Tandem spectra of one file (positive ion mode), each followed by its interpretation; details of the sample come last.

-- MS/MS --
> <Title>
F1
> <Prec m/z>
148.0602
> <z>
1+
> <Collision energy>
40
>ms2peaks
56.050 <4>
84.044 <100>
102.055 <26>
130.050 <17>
Level 2: glutamic acid | C5H9NO4 | [M+H]+ | NC(CCC(=O)O)C(=O)O. (Carboxylic acids and derivatives). Observed at 10.3 min.

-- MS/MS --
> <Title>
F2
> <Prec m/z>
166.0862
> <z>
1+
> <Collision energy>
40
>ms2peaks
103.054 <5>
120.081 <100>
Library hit: Phenylalanine; C9H11NO2; [M+H]+; NC(Cc1ccccc1)C(=O)O. (Organic acids and derivatives / Carboxylic acids and derivatives). Observed at 3.0 min.

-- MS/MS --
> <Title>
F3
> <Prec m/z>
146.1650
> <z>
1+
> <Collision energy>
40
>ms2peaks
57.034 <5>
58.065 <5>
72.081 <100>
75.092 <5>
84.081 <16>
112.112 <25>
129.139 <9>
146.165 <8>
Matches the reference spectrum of spermidine. Formula C7H19N3, ion [M+H]+, structure NCCCCNCCCN. Belongs to Organic nitrogen compounds > Organonitrogen compounds. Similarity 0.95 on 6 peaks. Observed at 2.5 min.

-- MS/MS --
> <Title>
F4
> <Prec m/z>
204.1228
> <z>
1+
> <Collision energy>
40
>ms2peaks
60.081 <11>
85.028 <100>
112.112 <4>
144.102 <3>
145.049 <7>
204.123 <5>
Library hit: Acetylcarnitine; C9H17NO4; [M+H]+; CC(=O)OC(CC(=O)[O-])C[N+](C)(C)C. In shorthand, CAR 2:0. Belongs to Lipids and lipid-like molecules > Fatty Acyls. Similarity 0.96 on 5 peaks. Observed at 8.5 min.

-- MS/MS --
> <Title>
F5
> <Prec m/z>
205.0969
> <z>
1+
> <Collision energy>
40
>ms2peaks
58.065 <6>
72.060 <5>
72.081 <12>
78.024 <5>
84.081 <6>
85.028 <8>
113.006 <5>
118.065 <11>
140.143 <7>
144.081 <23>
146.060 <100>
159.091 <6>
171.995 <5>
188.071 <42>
C11H12N2O2, [M+H]+: Tryptophan or an isomer (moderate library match). NC(Cc1c[nH]c2ccccc12)C(=O)O Ambiguous: O=C(O)CNCc1c[nH]c2ccccc12 fits too. Class: Organoheterocyclic compounds / Indoles and derivatives. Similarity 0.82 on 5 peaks. Observed at 7.4 min.

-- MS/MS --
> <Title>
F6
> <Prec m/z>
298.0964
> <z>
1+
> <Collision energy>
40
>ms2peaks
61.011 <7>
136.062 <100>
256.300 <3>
5'-methylthioadenosine, C11H15N5O3S, [M+H]+, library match (level 2). SMILES OC1C(CSC)OC(n2cnc3c(N)ncnc32)C1O. Compound class: Nucleosides, nucleotides, and analogues > 5-deoxyribonucleosides. Observed at 4.9 min.

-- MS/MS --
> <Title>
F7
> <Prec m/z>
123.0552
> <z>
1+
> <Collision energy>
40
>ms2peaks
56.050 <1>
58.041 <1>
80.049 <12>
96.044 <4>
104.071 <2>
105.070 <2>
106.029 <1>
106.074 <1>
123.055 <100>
C6H6N2O, seen as [M+H]+; assigned to Nicotinamide, NC(=O)c1cccnc1. Likely class: Pyridines and derivatives. Observed at 2.7 min.
Candidates for C6H6N2O [M+H]+, with the chance of each: Nicotinamide, NC(=O)c1cccnc1: 0.93; none of these: 0.07

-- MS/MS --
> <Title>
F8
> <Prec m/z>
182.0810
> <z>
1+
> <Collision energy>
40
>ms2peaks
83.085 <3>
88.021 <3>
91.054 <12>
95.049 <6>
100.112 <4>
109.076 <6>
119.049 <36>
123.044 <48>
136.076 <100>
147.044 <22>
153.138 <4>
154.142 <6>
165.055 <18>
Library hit: Tyrosine; C9H11NO3; [M+H]+; NC(Cc1ccc(O)cc1)C(=O)O. Compound class: Organic acids and derivatives / Carboxylic acids and derivatives. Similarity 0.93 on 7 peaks. Observed at 8.5 min.

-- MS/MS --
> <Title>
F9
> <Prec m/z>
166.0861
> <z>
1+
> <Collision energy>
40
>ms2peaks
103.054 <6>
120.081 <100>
The ion is C9H12NO2+. Likely class: Carboxylic acids and derivatives. Observed at 5.4 min.

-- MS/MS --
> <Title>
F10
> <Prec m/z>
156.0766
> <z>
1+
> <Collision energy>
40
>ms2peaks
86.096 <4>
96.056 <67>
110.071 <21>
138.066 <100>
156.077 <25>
Likely formula C6H9N3O2 ([M+H]+, ion C6H10N3O2+). Observed at 10.2 min.

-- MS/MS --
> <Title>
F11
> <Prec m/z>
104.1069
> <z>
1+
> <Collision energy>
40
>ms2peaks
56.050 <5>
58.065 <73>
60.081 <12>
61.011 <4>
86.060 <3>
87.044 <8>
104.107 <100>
The ion is C5H14NO+. Likely class: Organonitrogen compounds. Observed at 2.9 min.

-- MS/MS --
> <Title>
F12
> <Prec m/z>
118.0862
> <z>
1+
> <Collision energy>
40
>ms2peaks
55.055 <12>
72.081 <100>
The ion is C5H12NO2+. Likely class: Carboxylic acids and derivatives. Observed at 2.6 min.

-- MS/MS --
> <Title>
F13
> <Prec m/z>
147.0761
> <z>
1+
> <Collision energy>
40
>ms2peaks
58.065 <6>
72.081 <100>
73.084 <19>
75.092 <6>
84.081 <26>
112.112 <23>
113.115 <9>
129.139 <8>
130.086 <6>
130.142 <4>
The ion is C5H11N2O3+. Likely class: Carboxylic acids and derivatives. Observed at 8.6 min.
Candidates for C5H10N2O3 [M+H]+, with the chance of each: Glutamine, NC(=O)CCC(N)C(=O)O: 0.30; 2-(3-aminopropylamino)-2-oxoacetic acid, NCCCNC(=O)C(=O)O (in silico): 0.05; none of these: 0.65

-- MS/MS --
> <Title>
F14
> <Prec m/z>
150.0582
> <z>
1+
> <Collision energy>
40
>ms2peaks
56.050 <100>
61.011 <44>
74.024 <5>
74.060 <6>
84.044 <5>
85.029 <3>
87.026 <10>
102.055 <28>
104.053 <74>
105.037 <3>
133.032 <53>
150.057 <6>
[M+H]+ of Methionine (C5H11NO2S); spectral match. CSCCC(N)C(=O)O. Belongs to Organic acids and derivatives > Carboxylic acids and derivatives. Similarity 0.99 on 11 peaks. Observed at 2.6 min.

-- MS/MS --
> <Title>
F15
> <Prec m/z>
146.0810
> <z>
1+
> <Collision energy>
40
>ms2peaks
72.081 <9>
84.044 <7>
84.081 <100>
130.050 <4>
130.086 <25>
The ion is C6H12NO3+. Observed at 6.5 min.

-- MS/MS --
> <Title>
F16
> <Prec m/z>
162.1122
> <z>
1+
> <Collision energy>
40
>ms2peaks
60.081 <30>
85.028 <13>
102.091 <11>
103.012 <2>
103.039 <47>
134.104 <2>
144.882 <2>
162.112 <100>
The ion is C7H16NO3+. Observed at 9.8 min.

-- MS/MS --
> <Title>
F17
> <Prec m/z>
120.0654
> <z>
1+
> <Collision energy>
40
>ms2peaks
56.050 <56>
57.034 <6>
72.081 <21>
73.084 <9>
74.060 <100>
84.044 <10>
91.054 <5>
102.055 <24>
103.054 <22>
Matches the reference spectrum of threonine. Formula C4H9NO3, ion [M+H]+, structure CC(O)C(N)C(=O)O. The isomer N-Methylserine (CNC(CO)C(=O)O) fits about as well. Compound class: Carboxylic acids and derivatives. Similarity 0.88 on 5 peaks. Observed at 8.8 min.

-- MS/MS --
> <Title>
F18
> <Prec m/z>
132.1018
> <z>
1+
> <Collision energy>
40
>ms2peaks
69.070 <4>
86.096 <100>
Likely formula C6H13NO2 ([M+H]+, ion C6H14NO2+). Likely class: Carboxylic acids and derivatives. Observed at 6.1 min.
Candidates for C6H13NO2 [M+H]+, with the chance of each: Leucine, CC(C)CC(N)C(=O)O: 0.28; Isoleucine, CCC(C)C(N)C(=O)O: 0.08; none of these: 0.64

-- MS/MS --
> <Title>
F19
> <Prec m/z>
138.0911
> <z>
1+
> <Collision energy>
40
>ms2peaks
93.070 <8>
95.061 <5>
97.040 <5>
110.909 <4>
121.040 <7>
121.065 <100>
The ion is C8H12NO+. Likely class: Benzene and substituted derivatives. Observed at 2.3 min.

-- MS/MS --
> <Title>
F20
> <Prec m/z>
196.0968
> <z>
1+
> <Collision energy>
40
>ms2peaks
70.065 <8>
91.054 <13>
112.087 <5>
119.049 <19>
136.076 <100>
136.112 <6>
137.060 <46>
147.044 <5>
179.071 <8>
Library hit: Tyrosine methyl ester; C10H13NO3; [M+H]+; COC(=O)C(N)Cc1ccc(O)cc1. Belongs to Organic acids and derivatives > Carboxylic acids and derivatives. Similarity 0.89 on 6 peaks. Observed at 3.7 min.

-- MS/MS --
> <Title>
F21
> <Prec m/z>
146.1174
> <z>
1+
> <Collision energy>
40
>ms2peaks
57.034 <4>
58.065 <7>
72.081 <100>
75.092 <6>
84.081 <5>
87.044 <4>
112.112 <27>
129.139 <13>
The ion is C7H16NO2+. Likely class: Carboxylic acids and derivatives. Observed at 11.0 min.

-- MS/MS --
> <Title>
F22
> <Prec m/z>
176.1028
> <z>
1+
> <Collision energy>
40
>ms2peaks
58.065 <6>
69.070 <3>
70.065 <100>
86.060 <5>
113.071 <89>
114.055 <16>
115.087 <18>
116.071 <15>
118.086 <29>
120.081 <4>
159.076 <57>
C6H13N3O3, seen as [M+H]+. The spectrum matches Citrulline, O=C(N)NCCCC(N)C(=O)O (MSI level 2). Class: Carboxylic acids and derivatives. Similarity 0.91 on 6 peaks. Observed at 10.8 min.

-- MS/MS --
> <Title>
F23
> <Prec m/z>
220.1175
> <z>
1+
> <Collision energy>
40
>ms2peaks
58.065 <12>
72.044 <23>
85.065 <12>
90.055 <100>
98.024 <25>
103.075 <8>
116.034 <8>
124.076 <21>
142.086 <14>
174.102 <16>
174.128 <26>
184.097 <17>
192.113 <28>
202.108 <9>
Formula C9H17NO5, ion [M+H]+. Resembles pantothenic acid (CC(C)(CO)C(O)C(=O)NCCC(=O)O) but not peak for peak; possibly an isomer. Belongs to Organic oxygen compounds > Organooxygen compounds. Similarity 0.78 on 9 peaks. Observed at 7.2 min.

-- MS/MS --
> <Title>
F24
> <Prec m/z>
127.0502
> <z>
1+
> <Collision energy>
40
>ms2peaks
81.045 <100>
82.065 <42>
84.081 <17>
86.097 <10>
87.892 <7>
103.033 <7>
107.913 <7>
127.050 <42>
Likely formula C5H6N2O2 ([M+H]+, ion C5H7N2O2+). Observed at 6.8 min.
Candidates for C5H6N2O2 [M+H]+, with the chance of each: 4-imidazoleacetic acid, O=C(O)Cc1cnc[nH]1: 0.33; none of these: 0.67

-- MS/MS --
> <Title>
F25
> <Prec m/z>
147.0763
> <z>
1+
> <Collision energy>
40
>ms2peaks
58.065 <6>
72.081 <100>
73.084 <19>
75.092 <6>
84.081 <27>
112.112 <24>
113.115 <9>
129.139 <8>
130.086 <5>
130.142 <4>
The ion is C5H11N2O3+. Likely class: Carboxylic acids and derivatives. Observed at 7.7 min.
Candidates for C5H10N2O3 [M+H]+, with the chance of each: Glutamine, NC(=O)CCC(N)C(=O)O: 0.30; 2-(3-aminopropylamino)-2-oxoacetic acid, NCCCNC(=O)C(=O)O (in silico): 0.05; none of these: 0.65

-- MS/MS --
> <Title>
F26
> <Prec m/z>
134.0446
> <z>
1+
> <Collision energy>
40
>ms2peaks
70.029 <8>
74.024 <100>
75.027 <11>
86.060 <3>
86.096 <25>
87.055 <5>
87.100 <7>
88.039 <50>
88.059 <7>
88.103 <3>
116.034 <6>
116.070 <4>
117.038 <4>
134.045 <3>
C4H7NO4, seen as [M+H]+; assigned to Aspartic acid, NC(CC(=O)O)C(=O)O. Likely class: Carboxylic acids and derivatives. Observed at 10.7 min.
Candidates for C4H7NO4 [M+H]+, with the chance of each: Aspartic acid, NC(CC(=O)O)C(=O)O: 0.92; none of these: 0.08

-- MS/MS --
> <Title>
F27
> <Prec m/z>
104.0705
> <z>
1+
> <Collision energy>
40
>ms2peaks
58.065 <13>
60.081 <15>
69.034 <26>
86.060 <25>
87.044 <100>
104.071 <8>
Putatively gamma-Aminobutyric acid (C4H9NO2, [M+H]+): NCCCC(=O)O The spectrum does not separate it from 3-aminoisobutanoic acid (CC(CN)C(=O)O). Belongs to Carboxylic acids and derivatives. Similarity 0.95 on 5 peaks. Observed at 10.3 min.

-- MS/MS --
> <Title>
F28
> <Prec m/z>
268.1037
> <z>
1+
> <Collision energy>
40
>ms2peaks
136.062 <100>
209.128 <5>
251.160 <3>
The ion is C10H14N5O4+. Observed at 2.7 min.
Candidates for C10H13N5O4 [M+H]+, with the chance of each: 2-(hydroxymethyl)-5-(2-imino-1H-purin-9-yl)oxolane-3,4-diol, N=c1nc2c(c[nH]1)ncn2C1OC(CO)C(O)C1O: 0.15; Adenosine, Nc1ncnc2c1ncn2C1OC(CO)C(O)C1O: 0.08; Nc1nncc2c1ncn2C1OC(CO)C(O)C1O: 0.04; 2-(6-aminopurin-9-yl)oxane-3,4,5-triol, Nc1ncnc2c1ncn2C1OCC(O)C(O)C1O: 0.04; none of these: 0.69

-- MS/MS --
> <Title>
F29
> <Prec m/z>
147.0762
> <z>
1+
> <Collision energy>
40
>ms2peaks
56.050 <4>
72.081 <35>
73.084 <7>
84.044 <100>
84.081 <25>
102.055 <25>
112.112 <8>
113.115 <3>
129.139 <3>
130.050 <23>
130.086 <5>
Tentative: Glutamine (C5H10N2O3, [M+H]+), N=C(O)CCC(N)C(=O)O, or a close isomer. Compound class: Organic acids and derivatives > Carboxylic acids and derivatives. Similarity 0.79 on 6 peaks. Observed at 10.3 min.

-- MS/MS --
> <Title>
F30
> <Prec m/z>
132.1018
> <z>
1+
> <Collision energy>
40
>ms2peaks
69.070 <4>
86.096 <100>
Likely formula C6H13NO2 ([M+H]+, ion C6H14NO2+). Likely class: Carboxylic acids and derivatives. Observed at 7.3 min.
Candidates for C6H13NO2 [M+H]+, with the chance of each: Leucine, CC(C)CC(N)C(=O)O: 0.28; Isoleucine, CCC(C)C(N)C(=O)O: 0.08; none of these: 0.64

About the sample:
Species: Mus musculus
Instrument: Thermo Q Exactive Orbitrap
Material: T cells
Extract: 80% methanol
Sample: chromatography: HILIC; XBridge Amide (100 x 4.6mm,3.5um)
Repository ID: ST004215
